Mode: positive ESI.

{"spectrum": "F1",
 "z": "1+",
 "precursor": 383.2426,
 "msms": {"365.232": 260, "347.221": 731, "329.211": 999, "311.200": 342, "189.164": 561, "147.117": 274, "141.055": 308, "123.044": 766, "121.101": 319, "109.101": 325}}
Composition C21H35O6+; not identified further. Likely class: Prenol lipids. Elutes at 211 s.
Annotated peaks: 365.232 C21H33O5+; 347.221 C21H31O4+; 329.211 C21H29O3+; 311.200 C21H27O2+; 189.164 C14H21+; 147.117 C11H15+; 141.055 C7H9O3+; 123.044 C7H7O2+; 121.101 C9H13+; 109.101 C8H13+

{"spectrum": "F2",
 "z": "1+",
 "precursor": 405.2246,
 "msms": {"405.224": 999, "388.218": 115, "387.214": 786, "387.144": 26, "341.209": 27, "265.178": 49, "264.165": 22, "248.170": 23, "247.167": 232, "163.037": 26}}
Ion C21H34NaO6+, likely [M+Na]+ of C21H34O6; structure open. Likely class: Prenol lipids. Elutes at 212 s.
Annotated peaks: 405.224 precursor; 387.214 C21H32NaO5+; 265.178 C14H26NaO3+; 247.167 C14H24NaO2+

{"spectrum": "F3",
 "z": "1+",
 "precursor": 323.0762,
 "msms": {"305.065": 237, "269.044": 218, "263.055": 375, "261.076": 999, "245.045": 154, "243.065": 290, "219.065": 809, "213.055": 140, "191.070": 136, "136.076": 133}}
Ion C15H15O8+, likely [M+H]+ of C15H14O8; structure open. Elutes at 212 s.
Annotated peaks: 305.065 C15H13O7+; 269.044 C15H9O5+; 263.055 C13H11O6+; 261.076 C14H13O5+; 245.045 C13H9O5+; 243.065 C14H11O4+; 219.065 C12H11O4+; 213.055 C13H9O3+; 191.070 C11H11O3+
Structure candidates for C15H14O8 [M+H]+, most likely first: COc1cc(O)c(C(=O)O)c(C2=CC(=O)OC2(C)CC(=O)O)c1 (32%); COc1cc(O)c2c(c1)C1(CC(=O)O)OC(=O)CC1(C)OC2=O (8%); COc1cc(O)c2c(c1)C(=CC(=O)O)C(C)(CC(=O)O)OC2=O (6%); none of these (54%)

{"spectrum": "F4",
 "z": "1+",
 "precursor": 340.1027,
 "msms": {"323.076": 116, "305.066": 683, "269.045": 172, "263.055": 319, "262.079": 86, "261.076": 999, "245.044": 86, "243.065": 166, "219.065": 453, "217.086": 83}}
Composition C15H18NO8+; not identified further. Elutes at 212 s.
Annotated peaks: 323.076 C15H15O8+; 305.066 C15H13O7+; 269.045 C15H9O5+; 263.055 C13H11O6+; 261.076 C14H13O5+; 245.044 C13H9O5+; 243.065 C14H11O4+; 219.065 C12H11O4+; 217.086 C13H13O3+

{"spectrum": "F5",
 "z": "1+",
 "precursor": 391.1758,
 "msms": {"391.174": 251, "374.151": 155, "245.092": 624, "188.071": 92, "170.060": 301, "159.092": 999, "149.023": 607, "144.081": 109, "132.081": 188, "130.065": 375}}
Level 2: H-trp-trp-oh | C22H22N4O3 | [M+H]+ | NC(Cc1c[nH]c2ccccc12)C(=O)NC(Cc1c[nH]c2ccccc12)C(=O)O. Elutes at 213 s.
Annotated peaks: 391.174 precursor; 374.151 C22H20N3O3+; 245.092 C13H13N2O3+; 188.071 C11H10NO2+; 170.060 C11H8NO+; 159.092 C10H11N2+ tryptophan immonium; 149.023 C8H5O3+; 144.081 C10H10N+; 132.081 C9H10N+; 130.065 C9H8N+ indolylmethyl (quinolinium)

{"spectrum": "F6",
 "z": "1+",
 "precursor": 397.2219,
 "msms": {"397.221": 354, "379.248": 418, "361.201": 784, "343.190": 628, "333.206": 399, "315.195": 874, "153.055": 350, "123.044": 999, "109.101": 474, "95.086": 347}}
Composition C21H33O7+; not identified further. Elutes at 213 s.
Annotated peaks: 397.221 precursor; 361.201 C21H29O5+; 343.190 C21H27O4+; 333.206 C20H29O4+; 315.195 C20H27O3+; 153.055 C8H9O3+; 123.044 C7H7O2+; 109.101 C8H13+; 95.086 C7H11+

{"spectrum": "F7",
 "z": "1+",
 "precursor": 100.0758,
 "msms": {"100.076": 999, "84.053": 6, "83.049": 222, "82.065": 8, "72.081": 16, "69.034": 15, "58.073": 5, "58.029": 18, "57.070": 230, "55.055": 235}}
Composition C5H10NO+; not identified further. Elutes at 214 s.
Annotated peaks: 100.076 precursor; 83.049 C5H7O+; 72.081 C4H10N+; 69.034 C4H5O+; 58.029 C2H4NO+; 57.070 C4H9+; 55.055 C4H7+

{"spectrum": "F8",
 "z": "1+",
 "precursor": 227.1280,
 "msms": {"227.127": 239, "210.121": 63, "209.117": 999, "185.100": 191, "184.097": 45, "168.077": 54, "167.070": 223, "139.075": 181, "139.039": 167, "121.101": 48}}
Ion C12H19O4+, likely [M+H]+ of C12H18O4; structure open. Likely class: Pyrans. Elutes at 214 s.
Annotated peaks: 227.127 precursor; 209.117 C12H17O3+; 167.070 C9H11O3+; 139.075 C8H11O2+; 139.039 C7H7O3+; 121.101 C9H13+
Structure candidates for C12H18O4 [M+H]+, most likely first: Scopupyrone, COc1cc(C(C)CC(C)O)oc(=O)c1C (31%); none of these (69%)

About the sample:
Species: Alternaria
MS platform: Q Exactive
This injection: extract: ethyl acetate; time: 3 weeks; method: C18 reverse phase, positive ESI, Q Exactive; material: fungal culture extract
Study: Chemical and Genetic Fungal Diversity
